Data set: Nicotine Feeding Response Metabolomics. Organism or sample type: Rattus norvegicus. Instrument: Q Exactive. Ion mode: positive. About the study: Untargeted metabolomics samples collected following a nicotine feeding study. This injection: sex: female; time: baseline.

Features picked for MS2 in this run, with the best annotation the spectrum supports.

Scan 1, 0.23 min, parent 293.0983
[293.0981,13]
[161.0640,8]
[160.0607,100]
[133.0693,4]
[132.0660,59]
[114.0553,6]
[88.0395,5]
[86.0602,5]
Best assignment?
EDTA, C10H16N2O8, [M+H]+, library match (level 2). SMILES C(=O)(O)CN(CCN(CC(=O)O)CC(=O)O)CC(=O)O. Compound class: Carboxylic acids and derivatives.
Peak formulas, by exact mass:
m/z 86.0602 C4H8NO+
m/z 88.0395 C3H6NO2+
m/z 114.0553 C5H8NO2+ loss of C5H9NO6
m/z 132.0660 C5H10NO3+ loss of C5H7NO5
m/z 160.0607 C6H10NO4+ loss of C4H7NO4
m/z 293.0981 C10H17N2O8+ precursor

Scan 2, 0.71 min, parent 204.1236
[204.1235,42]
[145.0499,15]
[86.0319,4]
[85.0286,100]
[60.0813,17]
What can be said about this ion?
C9H18NO4, seen as [M]+. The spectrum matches Acetylcarnitine, CC(=O)OC(CC(=O)O)C[N+](C)(C)C (MSI level 2). Lipid shorthand: CAR 2:0.
Peak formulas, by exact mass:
m/z 60.0813 C3H10N+ protonated trimethylamine
m/z 85.0286 C4H5O2+ acylcarnitine marker
m/z 145.0499 C6H9O4+ loss of C3H9N
m/z 204.1235 C9H18NO4+ precursor

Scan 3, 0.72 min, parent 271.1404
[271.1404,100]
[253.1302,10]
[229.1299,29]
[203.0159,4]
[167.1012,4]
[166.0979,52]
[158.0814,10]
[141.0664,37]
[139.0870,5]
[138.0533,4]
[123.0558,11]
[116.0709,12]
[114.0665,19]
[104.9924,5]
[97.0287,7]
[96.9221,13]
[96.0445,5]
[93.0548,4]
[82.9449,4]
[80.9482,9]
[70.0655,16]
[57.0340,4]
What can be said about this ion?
Likely formula C11H18N4O4 ([M+H]+, ion C11H19N4O4+). Class: Carboxylic acids and derivatives.
Peak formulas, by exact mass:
m/z 57.0340 C3H5O+
m/z 70.0655 C4H8N+
m/z 93.0548 C3H9O3+ loss of C8H10N4O
m/z 96.0445 C5H6NO+ loss of C6H13N3O3
m/z 97.0287 C5H5O2+ loss of C6H14N4O2
m/z 114.0665 C4H8N3O+ loss of C7H11NO3
m/z 116.0709 C5H10NO2+ loss of C6H9N3O2
m/z 123.0558 C6H7N2O+ loss of C5H12N2O3
m/z 139.0870 C7H11N2O+ loss of C4H8N2O3
m/z 141.0664 C6H9N2O2+ loss of C5H10N2O2
m/z 158.0814 C7H12NO3+ loss of C4H7N3O
m/z 166.0979 C8H12N3O+ loss of C3H7NO3
m/z 229.1299 C9H17N4O3+ loss of C2H2O
m/z 253.1302 C11H17N4O3+ loss of H2O
m/z 271.1404 C11H19N4O4+ precursor
Possible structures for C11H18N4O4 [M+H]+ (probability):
CC(=O)NC(CCCN=C1NC(=O)C(C)N1)C(=O)O (in silico) (0.20)
something else (0.80)

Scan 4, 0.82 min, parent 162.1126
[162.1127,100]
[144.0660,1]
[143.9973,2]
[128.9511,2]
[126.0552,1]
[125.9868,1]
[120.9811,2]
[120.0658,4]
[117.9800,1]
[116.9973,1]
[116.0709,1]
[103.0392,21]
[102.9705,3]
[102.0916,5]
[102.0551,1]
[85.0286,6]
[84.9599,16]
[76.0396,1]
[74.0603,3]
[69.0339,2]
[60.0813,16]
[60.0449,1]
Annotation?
Ion formula C7H16NO3+; adduct and structure open.
Peak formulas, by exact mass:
m/z 60.0449 C2H6NO+ loss of C5H10O2
m/z 60.0813 C3H10N+ loss of C4H6O3
m/z 69.0339 C4H5O+ loss of C3H11NO2
m/z 74.0603 C3H8NO+ loss of C4H8O2
m/z 76.0396 C2H6NO2+ loss of C5H10O
m/z 85.0286 C4H5O2+ loss of C3H11NO
m/z 102.0551 C4H8NO2+ loss of C3H8O
m/z 102.0916 C5H12NO+ loss of C2H4O2
m/z 103.0392 C4H7O3+ loss of C3H9N
m/z 116.0709 C5H10NO2+ loss of C2H6O
m/z 120.0658 C4H10NO3+ loss of C3H6
m/z 162.1127 C7H16NO3+ precursor

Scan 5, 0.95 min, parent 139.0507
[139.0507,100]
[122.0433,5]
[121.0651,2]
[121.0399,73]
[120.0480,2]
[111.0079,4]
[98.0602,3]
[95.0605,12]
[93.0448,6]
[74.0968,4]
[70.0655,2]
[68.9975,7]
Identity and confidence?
[M+H]+ of C6H6N2O2. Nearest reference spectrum Urocanic acid, c1nc(C=CC(=O)O)c[nH]1; the fit is partial, so an isomer is as likely.
Peak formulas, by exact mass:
m/z 93.0448 C5H5N2+ loss of CH2O2
m/z 95.0605 C5H7N2+ loss of CO2
m/z 121.0399 C6H5N2O+ loss of H2O
m/z 139.0507 C6H7N2O2+ precursor

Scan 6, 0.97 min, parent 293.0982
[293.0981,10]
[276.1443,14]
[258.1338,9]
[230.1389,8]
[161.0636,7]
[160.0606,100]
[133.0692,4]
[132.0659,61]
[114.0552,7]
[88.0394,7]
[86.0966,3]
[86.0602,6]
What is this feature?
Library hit: EDTA; C10H16N2O8; [M+H]+; O=C(O)CN(CCN(CC(=O)O)CC(=O)O)CC(=O)O.
Peak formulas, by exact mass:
m/z 86.0602 C4H8NO+
m/z 88.0394 C3H6NO2+
m/z 114.0552 C5H8NO2+ loss of C5H9NO6
m/z 132.0659 C5H10NO3+ loss of C5H7NO5
m/z 160.0606 C6H10NO4+ loss of C4H7NO4
m/z 293.0981 C10H17N2O8+ precursor

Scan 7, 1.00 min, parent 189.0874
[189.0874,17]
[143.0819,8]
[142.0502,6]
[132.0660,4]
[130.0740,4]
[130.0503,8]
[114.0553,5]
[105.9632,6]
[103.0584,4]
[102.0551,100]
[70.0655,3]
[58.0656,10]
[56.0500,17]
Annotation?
Ion formula C7H13N2O4+; adduct and structure open. Class: Carboxylic acids and derivatives. May be an in-source fragment.
Peak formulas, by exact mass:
m/z 56.0500 C3H6N+ loss of C4H7NO4
m/z 58.0656 C3H8N+ loss of C4H5NO4
m/z 102.0551 C4H8NO2+ loss of C3H5NO2
m/z 114.0553 C5H8NO2+ loss of C2H5NO2
m/z 130.0503 C5H8NO3+ loss of C2H5NO
m/z 142.0502 C6H8NO3+ loss of CH5NO
m/z 143.0819 C6H11N2O2+ loss of CH2O2
m/z 189.0874 C7H13N2O4+ precursor

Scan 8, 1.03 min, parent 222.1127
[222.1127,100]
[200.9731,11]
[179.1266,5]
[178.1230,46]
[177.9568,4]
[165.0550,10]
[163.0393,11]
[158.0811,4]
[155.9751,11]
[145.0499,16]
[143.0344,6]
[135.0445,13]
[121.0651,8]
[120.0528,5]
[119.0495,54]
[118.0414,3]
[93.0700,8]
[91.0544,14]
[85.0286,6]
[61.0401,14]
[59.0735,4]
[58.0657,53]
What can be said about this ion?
Ion formula C12H16NO3+; adduct and structure open.
Peak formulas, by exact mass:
m/z 58.0657 C3H8N+ loss of C9H8O3
m/z 85.0286 C4H5O2+ loss of C8H11NO
m/z 91.0544 C7H7+ loss of C5H9NO3
m/z 93.0700 C7H9+ loss of C5H7NO3
m/z 119.0495 C8H7O+ loss of C4H9NO2
m/z 121.0651 C8H9O+ loss of C4H7NO2
m/z 135.0445 C8H7O2+ loss of C4H9NO
m/z 158.0811 C7H12NO3+ loss of C5H4
m/z 163.0393 C9H7O3+ loss of C3H9N
m/z 165.0550 C9H9O3+ loss of C3H7N
m/z 178.1230 C11H16NO+ loss of CO2
m/z 222.1127 C12H16NO3+ precursor

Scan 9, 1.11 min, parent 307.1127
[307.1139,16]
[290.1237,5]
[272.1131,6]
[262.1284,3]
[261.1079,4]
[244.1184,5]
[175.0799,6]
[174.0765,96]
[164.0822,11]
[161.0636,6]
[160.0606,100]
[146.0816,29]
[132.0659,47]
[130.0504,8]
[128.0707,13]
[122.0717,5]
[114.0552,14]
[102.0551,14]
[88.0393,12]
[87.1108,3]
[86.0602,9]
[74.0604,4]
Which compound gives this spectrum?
Likely formula C11H18N2O8 ([M+H]+, ion C11H19N2O8+). Class: Carboxylic acids and derivatives.
Peak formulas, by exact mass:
m/z 86.0602 C4H8NO+
m/z 88.0393 C3H6NO2+
m/z 102.0551 C4H8NO2+
m/z 114.0552 C5H8NO2+ loss of C6H11NO6
m/z 128.0707 C6H10NO2+ loss of C5H9NO6
m/z 130.0504 C5H8NO3+ loss of C6H11NO5
m/z 132.0659 C5H10NO3+ loss of C6H9NO5
m/z 146.0816 C6H12NO3+ loss of C5H7NO5
m/z 160.0606 C6H10NO4+ loss of C5H9NO4
m/z 174.0765 C7H12NO4+ loss of C4H7NO4
m/z 307.1139 C11H19N2O8+ precursor
Possible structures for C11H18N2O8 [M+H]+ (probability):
CC(C(=O)O)N(CCN(CC(=O)O)CC(=O)O)CC(=O)O (0.14)
COC(=O)CN(CCN(CC(=O)O)CC(=O)O)CC(=O)O (in silico) (0.04)
CC(CN(CC(=O)O)CC(=O)O)N(CC(=O)O)CC(=O)O (0.03)
something else (0.79)

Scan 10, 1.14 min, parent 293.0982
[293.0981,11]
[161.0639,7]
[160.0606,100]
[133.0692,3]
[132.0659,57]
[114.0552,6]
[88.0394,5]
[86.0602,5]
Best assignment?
EDTA, C10H16N2O8, [M+H]+, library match (level 2). SMILES OC(=O)CN(CCN(CC(=O)O)CC(=O)O)CC(=O)O. (Organic acids and derivatives / Carboxylic acids and derivatives).
Peak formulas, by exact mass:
m/z 86.0602 C4H8NO+
m/z 88.0394 C3H6NO2+
m/z 114.0552 C5H8NO2+ loss of C5H9NO6
m/z 132.0659 C5H10NO3+ loss of C5H7NO5
m/z 160.0606 C6H10NO4+ loss of C4H7NO4
m/z 293.0981 C10H17N2O8+ precursor

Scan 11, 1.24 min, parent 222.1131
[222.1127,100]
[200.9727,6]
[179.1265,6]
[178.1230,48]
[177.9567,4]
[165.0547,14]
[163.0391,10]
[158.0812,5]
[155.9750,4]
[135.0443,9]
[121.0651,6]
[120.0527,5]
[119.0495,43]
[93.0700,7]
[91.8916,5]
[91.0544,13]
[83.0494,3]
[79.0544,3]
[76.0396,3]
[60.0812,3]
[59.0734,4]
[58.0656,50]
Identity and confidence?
Ion formula C12H16NO3+; adduct and structure open.
Peak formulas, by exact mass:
m/z 58.0656 C3H8N+ loss of C9H8O3
m/z 60.0812 C3H10N+ loss of C9H6O3
m/z 76.0396 C2H6NO2+ loss of C10H10O
m/z 79.0544 C6H7+ loss of C6H9NO3
m/z 83.0494 C5H7O+ loss of C7H9NO2
m/z 91.0544 C7H7+ loss of C5H9NO3
m/z 93.0700 C7H9+ loss of C5H7NO3
m/z 119.0495 C8H7O+ loss of C4H9NO2
m/z 121.0651 C8H9O+ loss of C4H7NO2
m/z 135.0443 C8H7O2+ loss of C4H9NO
m/z 158.0812 C7H12NO3+ loss of C5H4
m/z 163.0391 C9H7O3+ loss of C3H9N
m/z 165.0547 C9H9O3+ loss of C3H7N
m/z 178.1230 C11H16NO+ loss of CO2
m/z 222.1127 C12H16NO3+ precursor

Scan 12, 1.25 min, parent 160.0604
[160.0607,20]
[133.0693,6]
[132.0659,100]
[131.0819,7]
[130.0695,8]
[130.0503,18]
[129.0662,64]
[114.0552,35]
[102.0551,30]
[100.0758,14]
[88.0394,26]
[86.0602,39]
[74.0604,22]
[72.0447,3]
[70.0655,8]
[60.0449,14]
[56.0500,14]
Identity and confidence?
Ion formula C6H10NO4+; adduct and structure open. May be an in-source fragment.
Peak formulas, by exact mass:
m/z 56.0500 C3H6N+ loss of C3H4O4
m/z 60.0449 C2H6NO+ loss of C4H4O3
m/z 70.0655 C4H8N+ loss of C2H2O4
m/z 74.0604 C3H8NO+ loss of C3H2O3
m/z 86.0602 C4H8NO+ loss of C2H2O3
m/z 88.0394 C3H6NO2+ loss of C3H4O2
m/z 102.0551 C4H8NO2+ loss of C2H2O2
m/z 114.0552 C5H8NO2+ loss of CH2O2
m/z 130.0503 C5H8NO3+ loss of CH2O
m/z 132.0659 C5H10NO3+ loss of CO
m/z 160.0607 C6H10NO4+ precursor

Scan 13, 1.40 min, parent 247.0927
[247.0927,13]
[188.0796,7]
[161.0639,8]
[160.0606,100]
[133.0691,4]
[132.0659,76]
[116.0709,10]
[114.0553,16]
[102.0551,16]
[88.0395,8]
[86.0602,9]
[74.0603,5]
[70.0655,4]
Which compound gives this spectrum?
Ion formula C9H15N2O6+; adduct and structure open. Class: Carboxylic acids and derivatives.
Peak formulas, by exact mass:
m/z 74.0603 C3H8NO+ loss of C6H7NO5
m/z 86.0602 C4H8NO+ loss of C5H7NO5
m/z 88.0395 C3H6NO2+ loss of C6H9NO4
m/z 102.0551 C4H8NO2+ loss of C5H7NO4
m/z 114.0553 C5H8NO2+ loss of C4H7NO4
m/z 116.0709 C5H10NO2+ loss of C4H5NO4
m/z 132.0659 C5H10NO3+ loss of C4H5NO3
m/z 160.0606 C6H10NO4+ loss of C3H5NO2
m/z 247.0927 C9H15N2O6+ precursor
Possible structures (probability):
O=C(O)CN(CO)CCN(CC(=O)O)CC(=O)O as [M+H-H2O]+ (0.17)
C=[N+](CCN(CC(=O)O)CC(=O)O)CC(=O)O as [M]+ (0.06)
something else (0.77)

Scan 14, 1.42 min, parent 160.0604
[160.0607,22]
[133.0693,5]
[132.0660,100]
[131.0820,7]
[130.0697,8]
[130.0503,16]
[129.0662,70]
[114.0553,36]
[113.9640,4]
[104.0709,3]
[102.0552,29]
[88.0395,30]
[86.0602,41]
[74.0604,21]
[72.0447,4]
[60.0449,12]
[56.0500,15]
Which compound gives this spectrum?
Ion formula C6H10NO4+; adduct and structure open. May be an in-source fragment.
Peak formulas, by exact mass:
m/z 56.0500 C3H6N+ loss of C3H4O4
m/z 60.0449 C2H6NO+ loss of C4H4O3
m/z 74.0604 C3H8NO+ loss of C3H2O3
m/z 86.0602 C4H8NO+ loss of C2H2O3
m/z 88.0395 C3H6NO2+ loss of C3H4O2
m/z 102.0552 C4H8NO2+ loss of C2H2O2
m/z 114.0553 C5H8NO2+ loss of CH2O2
m/z 130.0503 C5H8NO3+ loss of CH2O
m/z 132.0660 C5H10NO3+ loss of CO
m/z 160.0607 C6H10NO4+ precursor

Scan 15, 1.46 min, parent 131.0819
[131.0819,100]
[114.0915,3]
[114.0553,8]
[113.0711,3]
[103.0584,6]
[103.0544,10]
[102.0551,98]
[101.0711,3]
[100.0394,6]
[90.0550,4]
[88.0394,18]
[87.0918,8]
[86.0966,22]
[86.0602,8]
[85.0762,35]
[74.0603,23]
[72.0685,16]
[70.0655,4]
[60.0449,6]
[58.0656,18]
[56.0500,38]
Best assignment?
Likely formula C5H10N2O2 ([M+H]+, ion C5H11N2O2+).
Peak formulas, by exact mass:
m/z 56.0500 C3H6N+ loss of C2H5NO2
m/z 58.0656 C3H8N+ loss of C2H3NO2
m/z 60.0449 C2H6NO+ loss of C3H5NO
m/z 70.0655 C4H8N+ loss of CH3NO2
m/z 74.0603 C3H8NO+ loss of C2H3NO
m/z 85.0762 C4H9N2+ loss of CH2O2
m/z 86.0602 C4H8NO+ loss of CH3NO
m/z 87.0918 C4H11N2+ loss of CO2
m/z 88.0394 C3H6NO2+ loss of C2H5N
m/z 100.0394 C4H6NO2+ loss of CH5N
m/z 102.0551 C4H8NO2+ loss of CH3N
m/z 114.0553 C5H8NO2+ loss of NH3
m/z 131.0819 C5H11N2O2+ precursor
Possible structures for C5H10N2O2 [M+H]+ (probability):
2-imidazolidin-1-ylacetic acid, O=C(O)CN1CCNC1 (0.26)
something else (0.74)

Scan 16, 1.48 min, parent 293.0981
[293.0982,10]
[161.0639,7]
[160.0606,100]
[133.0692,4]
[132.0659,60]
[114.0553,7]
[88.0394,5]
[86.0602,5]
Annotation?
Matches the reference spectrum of EDTA. Formula C10H16N2O8, ion [M+H]+, structure O=C(O)CN(CCN(CC(=O)O)CC(=O)O)CC(=O)O. Class: Organic acids and derivatives > Carboxylic acids and derivatives.
Peak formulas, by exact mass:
m/z 86.0602 C4H8NO+
m/z 88.0394 C3H6NO2+
m/z 114.0553 C5H8NO2+ loss of C5H9NO6
m/z 132.0659 C5H10NO3+ loss of C5H7NO5
m/z 160.0606 C6H10NO4+ loss of C4H7NO4
m/z 293.0982 C10H17N2O8+ precursor

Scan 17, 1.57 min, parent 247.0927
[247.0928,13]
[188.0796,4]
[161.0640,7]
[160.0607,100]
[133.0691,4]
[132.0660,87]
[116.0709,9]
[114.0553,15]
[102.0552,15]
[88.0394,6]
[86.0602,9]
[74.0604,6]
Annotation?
Ion formula C9H15N2O6+; adduct and structure open. Class: Carboxylic acids and derivatives.
Peak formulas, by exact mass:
m/z 74.0604 C3H8NO+ loss of C6H7NO5
m/z 86.0602 C4H8NO+ loss of C5H7NO5
m/z 88.0394 C3H6NO2+ loss of C6H9NO4
m/z 102.0552 C4H8NO2+ loss of C5H7NO4
m/z 114.0553 C5H8NO2+ loss of C4H7NO4
m/z 116.0709 C5H10NO2+ loss of C4H5NO4
m/z 132.0660 C5H10NO3+ loss of C4H5NO3
m/z 160.0607 C6H10NO4+ loss of C3H5NO2
m/z 247.0928 C9H15N2O6+ precursor
Possible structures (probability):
O=C(O)CN(CO)CCN(CC(=O)O)CC(=O)O as [M+H-H2O]+ (0.17)
C=[N+](CCN(CC(=O)O)CC(=O)O)CC(=O)O as [M]+ (0.06)
something else (0.77)

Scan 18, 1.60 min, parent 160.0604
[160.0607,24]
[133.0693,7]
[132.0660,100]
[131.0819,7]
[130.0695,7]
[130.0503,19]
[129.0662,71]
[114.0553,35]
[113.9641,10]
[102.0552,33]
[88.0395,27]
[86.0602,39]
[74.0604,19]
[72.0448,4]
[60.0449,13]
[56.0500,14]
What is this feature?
Ion formula C6H10NO4+; adduct and structure open. May be an in-source fragment.
Peak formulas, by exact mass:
m/z 56.0500 C3H6N+ loss of C3H4O4
m/z 60.0449 C2H6NO+ loss of C4H4O3
m/z 74.0604 C3H8NO+ loss of C3H2O3
m/z 86.0602 C4H8NO+ loss of C2H2O3
m/z 88.0395 C3H6NO2+ loss of C3H4O2
m/z 102.0552 C4H8NO2+ loss of C2H2O2
m/z 114.0553 C5H8NO2+ loss of CH2O2
m/z 130.0503 C5H8NO3+ loss of CH2O
m/z 132.0660 C5H10NO3+ loss of CO
m/z 160.0607 C6H10NO4+ precursor

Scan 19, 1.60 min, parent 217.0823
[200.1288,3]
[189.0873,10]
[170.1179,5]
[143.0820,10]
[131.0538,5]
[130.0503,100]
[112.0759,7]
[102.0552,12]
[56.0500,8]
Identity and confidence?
Ion formula C8H13N2O5+; adduct and structure open. Class: Carboxylic acids and derivatives.
Peak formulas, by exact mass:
m/z 56.0500 C3H6N+ loss of C5H7NO5
m/z 102.0552 C4H8NO2+ loss of C4H5NO3
m/z 112.0759 C6H10NO+ loss of C2H3NO4
m/z 130.0503 C5H8NO3+ loss of C3H5NO2
m/z 143.0820 C6H11N2O2+ loss of C2H2O3
m/z 189.0873 C7H13N2O4+ loss of CO

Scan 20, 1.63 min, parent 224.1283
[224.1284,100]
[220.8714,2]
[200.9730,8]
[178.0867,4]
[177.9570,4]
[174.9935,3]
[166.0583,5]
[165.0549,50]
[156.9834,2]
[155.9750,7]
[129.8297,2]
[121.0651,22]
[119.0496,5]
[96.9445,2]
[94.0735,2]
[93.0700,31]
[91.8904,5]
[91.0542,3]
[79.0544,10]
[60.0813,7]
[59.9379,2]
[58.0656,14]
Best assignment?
Ion formula C12H18NO3+; adduct and structure open.
Peak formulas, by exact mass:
m/z 58.0656 C3H8N+ loss of C9H10O3
m/z 60.0813 C3H10N+ loss of C9H8O3
m/z 79.0544 C6H7+ loss of C6H11NO3
m/z 91.0542 C7H7+ loss of C5H11NO3
m/z 93.0700 C7H9+ loss of C5H9NO3
m/z 119.0496 C8H7O+ loss of C4H11NO2
m/z 121.0651 C8H9O+ loss of C4H9NO2
m/z 165.0549 C9H9O3+ loss of C3H9N
m/z 178.0867 C10H12NO2+ loss of C2H6O
m/z 224.1284 C12H18NO3+ precursor

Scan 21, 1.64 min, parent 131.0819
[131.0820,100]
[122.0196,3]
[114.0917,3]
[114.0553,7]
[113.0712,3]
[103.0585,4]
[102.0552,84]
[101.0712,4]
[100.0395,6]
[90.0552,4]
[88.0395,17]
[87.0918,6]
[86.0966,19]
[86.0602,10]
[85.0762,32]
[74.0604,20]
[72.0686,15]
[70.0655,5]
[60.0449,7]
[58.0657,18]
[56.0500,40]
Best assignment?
Likely formula C5H10N2O2 ([M+H]+, ion C5H11N2O2+).
Peak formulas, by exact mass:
m/z 56.0500 C3H6N+ loss of C2H5NO2
m/z 58.0657 C3H8N+ loss of C2H3NO2
m/z 60.0449 C2H6NO+ loss of C3H5NO
m/z 70.0655 C4H8N+ loss of CH3NO2
m/z 74.0604 C3H8NO+ loss of C2H3NO
m/z 85.0762 C4H9N2+ loss of CH2O2
m/z 86.0602 C4H8NO+ loss of CH3NO
m/z 87.0918 C4H11N2+ loss of CO2
m/z 88.0395 C3H6NO2+ loss of C2H5N
m/z 90.0552 C3H8NO2+ loss of C2H3N
m/z 100.0395 C4H6NO2+ loss of CH5N
m/z 101.0712 C4H9N2O+ loss of CH2O
m/z 102.0552 C4H8NO2+ loss of CH3N
m/z 114.0553 C5H8NO2+ loss of NH3
m/z 131.0820 C5H11N2O2+ precursor
Possible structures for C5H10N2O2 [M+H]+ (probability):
2-imidazolidin-1-ylacetic acid, O=C(O)CN1CCNC1 (0.26)
something else (0.74)

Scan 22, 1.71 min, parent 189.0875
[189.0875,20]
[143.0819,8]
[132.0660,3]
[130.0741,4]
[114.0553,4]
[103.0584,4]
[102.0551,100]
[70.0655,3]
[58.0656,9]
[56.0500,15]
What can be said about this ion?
Ion formula C7H13N2O4+; adduct and structure open. Class: Carboxylic acids and derivatives. May be an in-source fragment.
Peak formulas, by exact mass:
m/z 56.0500 C3H6N+ loss of C4H7NO4
m/z 58.0656 C3H8N+ loss of C4H5NO4
m/z 102.0551 C4H8NO2+ loss of C3H5NO2
m/z 143.0819 C6H11N2O2+ loss of CH2O2
m/z 189.0875 C7H13N2O4+ precursor

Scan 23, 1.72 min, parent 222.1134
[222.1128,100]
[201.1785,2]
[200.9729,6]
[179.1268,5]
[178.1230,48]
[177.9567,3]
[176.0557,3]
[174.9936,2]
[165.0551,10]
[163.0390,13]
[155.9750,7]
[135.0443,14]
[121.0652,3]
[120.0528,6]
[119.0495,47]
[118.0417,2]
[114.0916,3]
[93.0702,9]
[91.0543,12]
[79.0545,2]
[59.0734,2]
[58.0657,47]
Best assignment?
Ion formula C12H16NO3+; adduct and structure open.
Peak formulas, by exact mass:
m/z 58.0657 C3H8N+ loss of C9H8O3
m/z 79.0545 C6H7+ loss of C6H9NO3
m/z 91.0543 C7H7+ loss of C5H9NO3
m/z 93.0702 C7H9+ loss of C5H7NO3
m/z 114.0916 C6H12NO+ loss of C6H4O2
m/z 119.0495 C8H7O+ loss of C4H9NO2
m/z 121.0652 C8H9O+ loss of C4H7NO2
m/z 135.0443 C8H7O2+ loss of C4H9NO
m/z 163.0390 C9H7O3+ loss of C3H9N
m/z 165.0551 C9H9O3+ loss of C3H7N
m/z 178.1230 C11H16NO+ loss of CO2
m/z 222.1128 C12H16NO3+ precursor

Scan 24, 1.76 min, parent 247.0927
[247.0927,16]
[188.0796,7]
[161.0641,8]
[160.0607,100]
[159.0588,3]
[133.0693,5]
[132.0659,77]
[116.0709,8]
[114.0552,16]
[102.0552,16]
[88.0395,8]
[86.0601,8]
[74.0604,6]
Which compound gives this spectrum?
Ion formula C9H15N2O6+; adduct and structure open.
Peak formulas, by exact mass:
m/z 74.0604 C3H8NO+ loss of C6H7NO5
m/z 86.0601 C4H8NO+ loss of C5H7NO5
m/z 88.0395 C3H6NO2+ loss of C6H9NO4
m/z 102.0552 C4H8NO2+ loss of C5H7NO4
m/z 114.0552 C5H8NO2+ loss of C4H7NO4
m/z 116.0709 C5H10NO2+ loss of C4H5NO4
m/z 132.0659 C5H10NO3+ loss of C4H5NO3
m/z 160.0607 C6H10NO4+ loss of C3H5NO2
m/z 247.0927 C9H15N2O6+ precursor
Possible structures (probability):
O=C(O)CN(CO)CCN(CC(=O)O)CC(=O)O as [M+H-H2O]+ (0.17)
C=[N+](CCN(CC(=O)O)CC(=O)O)CC(=O)O as [M]+ (0.06)
something else (0.77)

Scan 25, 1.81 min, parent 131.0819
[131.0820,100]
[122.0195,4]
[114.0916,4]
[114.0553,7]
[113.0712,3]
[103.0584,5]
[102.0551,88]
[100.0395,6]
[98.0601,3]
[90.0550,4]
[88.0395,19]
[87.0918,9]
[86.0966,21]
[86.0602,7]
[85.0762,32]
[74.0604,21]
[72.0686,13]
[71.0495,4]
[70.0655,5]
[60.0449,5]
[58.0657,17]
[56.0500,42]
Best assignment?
Likely formula C5H10N2O2 ([M+H]+, ion C5H11N2O2+).
Peak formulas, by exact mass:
m/z 56.0500 C3H6N+ loss of C2H5NO2
m/z 58.0657 C3H8N+ loss of C2H3NO2
m/z 60.0449 C2H6NO+ loss of C3H5NO
m/z 70.0655 C4H8N+ loss of CH3NO2
m/z 71.0495 C4H7O+ loss of CH4N2O
m/z 74.0604 C3H8NO+ loss of C2H3NO
m/z 85.0762 C4H9N2+ loss of CH2O2
m/z 86.0602 C4H8NO+ loss of CH3NO
m/z 87.0918 C4H11N2+ loss of CO2
m/z 88.0395 C3H6NO2+ loss of C2H5N
m/z 90.0550 C3H8NO2+ loss of C2H3N
m/z 100.0395 C4H6NO2+ loss of CH5N
m/z 102.0551 C4H8NO2+ loss of CH3N
m/z 114.0553 C5H8NO2+ loss of NH3
m/z 131.0820 C5H11N2O2+ precursor
Possible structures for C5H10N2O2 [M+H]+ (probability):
2-imidazolidin-1-ylacetic acid, O=C(O)CN1CCNC1 (0.26)
something else (0.74)
